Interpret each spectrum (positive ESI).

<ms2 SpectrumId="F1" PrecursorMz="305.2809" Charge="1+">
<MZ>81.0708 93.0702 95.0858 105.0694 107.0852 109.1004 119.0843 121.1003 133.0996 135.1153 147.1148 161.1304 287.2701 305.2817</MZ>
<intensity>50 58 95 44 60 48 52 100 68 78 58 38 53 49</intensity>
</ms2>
Ion formula C21H37O+; adduct and structure open. Retention time: 7.9 min.
Peaks: m/z 81.0708 C6H9+; m/z 93.0702 C7H9+; m/z 95.0858 C7H11+; m/z 105.0694 C8H9+; m/z 107.0852 C8H11+; m/z 109.1004 C8H13+; m/z 119.0843 C9H11+; m/z 121.1003 C9H13+; m/z 133.0996 C10H13+; m/z 135.1153 C10H15+; m/z 305.2817 C21H37O+ (precursor)

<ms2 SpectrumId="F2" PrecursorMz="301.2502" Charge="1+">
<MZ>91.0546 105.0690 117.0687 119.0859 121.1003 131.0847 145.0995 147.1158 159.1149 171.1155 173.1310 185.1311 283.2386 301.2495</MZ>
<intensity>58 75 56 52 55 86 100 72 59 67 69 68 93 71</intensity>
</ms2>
Ion formula C21H33O+; adduct and structure open. Retention time: 7.8 min.
Peaks: m/z 91.0546 C7H7+; m/z 105.0690 C8H9+; m/z 117.0687 C9H9+; m/z 119.0859 C9H11+; m/z 121.1003 C9H13+; m/z 131.0847 C10H11+; m/z 145.0995 C11H13+; m/z 147.1158 C11H15+; m/z 171.1155 C13H15+; m/z 173.1310 C13H17+; m/z 185.1311 C14H17+; m/z 301.2495 C21H33O+ (precursor)

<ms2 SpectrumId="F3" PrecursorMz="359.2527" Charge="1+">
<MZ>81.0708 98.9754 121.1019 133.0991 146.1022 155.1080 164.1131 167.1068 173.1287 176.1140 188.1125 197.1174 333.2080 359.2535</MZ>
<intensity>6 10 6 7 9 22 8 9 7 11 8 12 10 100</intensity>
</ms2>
Ion formula C21H36NaO3+; adduct and structure open. Another ion of the same compound would help confirm this. Retention time: 7.8 min.
Peaks: m/z 81.0708 C6H9+; m/z 121.1019 C9H13+; m/z 155.1080 C9H15O2+; m/z 167.1068 C10H15O2+; m/z 197.1174 C11H17O3+; m/z 359.2535 C21H36NaO3+ (precursor)

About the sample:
Source given for the study: food metagenome
Acquired on: maXis
Extract: ethanol-water
Method: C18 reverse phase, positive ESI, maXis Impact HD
Material: food
Title: GFOP - Food - Plate1-26;28
MassIVE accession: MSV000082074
